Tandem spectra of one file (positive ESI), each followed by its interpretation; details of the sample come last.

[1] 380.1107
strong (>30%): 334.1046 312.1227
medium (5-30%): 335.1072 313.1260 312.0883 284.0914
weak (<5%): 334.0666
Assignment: Ion formula C19H19NNaO6+; adduct and structure open. Another ion of the same compound would help confirm this. Estimated probability 0.91. Retention time: 4.0 min.
Peaks: 334.1046 = C18H17NNaO4+

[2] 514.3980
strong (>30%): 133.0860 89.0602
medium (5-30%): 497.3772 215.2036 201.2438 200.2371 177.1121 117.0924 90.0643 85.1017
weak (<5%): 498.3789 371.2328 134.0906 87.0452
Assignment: Ion formula C25H56NO9+; adduct and structure open. Class: Organooxygen compounds. Estimated probability 1.00. Retention time: 5.7 min.
Peaks: 85.1017 = C6H13+ | 89.0602 = C4H9O2+ | 117.0924 = C6H13O2+ | 133.0860 = C6H13O3+ | 177.1121 = C8H17O4+ | 200.2371 = C13H30N+

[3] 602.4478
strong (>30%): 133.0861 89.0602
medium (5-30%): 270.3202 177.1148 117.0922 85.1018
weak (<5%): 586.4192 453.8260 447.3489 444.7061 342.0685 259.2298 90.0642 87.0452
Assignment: Ion C29H64NO11+, likely [M+NH4]+ of C29H60O11; structure open. Class: Organooxygen compounds. Estimated probability 0.95. Retention time: 5.7 min.
Peaks: 85.1018 = C6H13+ | 89.0602 = C4H9O2+ | 117.0922 = C6H13O2+ | 133.0861 = C6H13O3+
Candidates for C29H60O11 [M+NH4]+, with the chance of each: CCCCCCCCCOCCOCCOCCOCCOCCOCCOCCOCCOCCOCCO (0.49) | something else (0.51)

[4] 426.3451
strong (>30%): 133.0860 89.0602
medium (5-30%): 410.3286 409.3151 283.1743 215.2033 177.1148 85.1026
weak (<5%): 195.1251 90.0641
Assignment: Ion formula C21H48NO7+; adduct and structure open. Class: Organooxygen compounds. Estimated probability 0.99. Retention time: 5.7 min.
Peaks: 85.1026 = C6H13+ | 89.0602 = C4H9O2+ | 133.0860 = C6H13O3+ | 215.2033 = C13H27O2+ | 283.1743 = C12H27O7+ | 409.3151 = C21H45O7+

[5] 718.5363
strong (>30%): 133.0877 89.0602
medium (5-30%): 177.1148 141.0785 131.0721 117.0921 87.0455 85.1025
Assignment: Ion formula C35H76NO13+; adduct and structure open. Class: Organooxygen compounds. Estimated probability 0.92. Retention time: 6.4 min.
Peaks: 85.1025 = C6H13+ | 87.0455 = C4H7O2+ | 89.0602 = C4H9O2+ | 117.0921 = C6H13O2+ | 131.0721 = C6H11O3+ | 133.0877 = C6H13O3+

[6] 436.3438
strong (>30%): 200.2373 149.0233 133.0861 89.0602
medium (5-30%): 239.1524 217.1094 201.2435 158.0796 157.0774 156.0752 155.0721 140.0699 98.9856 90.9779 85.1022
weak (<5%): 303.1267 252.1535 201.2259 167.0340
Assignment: Ion formula C26H46NO4+; adduct and structure open. Estimated probability 0.96. Retention time: 7.2 min.
Peaks: 85.1022 = C6H13+ | 140.0699 = C7H10NO2+ | 149.0233 = C8H5O3+ | 155.0721 = C8H11O3+ | 167.0340 = C8H7O4+ | 200.2373 = C13H30N+

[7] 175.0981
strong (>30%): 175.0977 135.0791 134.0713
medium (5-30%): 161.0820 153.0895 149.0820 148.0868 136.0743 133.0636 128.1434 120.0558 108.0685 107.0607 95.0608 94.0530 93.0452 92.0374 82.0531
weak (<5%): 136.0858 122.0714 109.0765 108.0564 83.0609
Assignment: Ion formula C9H11N4+; adduct and structure open. Estimated probability 0.92. Retention time: 10.5 min.
Peaks: 83.0609 = C4H7N2+ | 93.0452 = C5H5N2+ | 95.0608 = C5H7N2+ | 107.0607 = C6H7N2+ | 120.0558 = C6H6N3+ | 122.0714 = C6H8N3+ | 134.0713 = C7H8N3+ | 148.0868 = C8H10N3+ | 149.0820 = C7H9N4+ | 161.0820 = C8H9N4+ | 175.0977 = C9H11N4+ (precursor)

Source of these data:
Instrument: Q Exactive
Preparation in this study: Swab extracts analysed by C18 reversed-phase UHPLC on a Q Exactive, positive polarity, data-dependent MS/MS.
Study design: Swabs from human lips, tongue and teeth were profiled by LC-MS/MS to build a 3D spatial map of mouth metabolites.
Method: C18 RP-UHPLC, Q Exactive, positive mode
Run type: standard
Dataset: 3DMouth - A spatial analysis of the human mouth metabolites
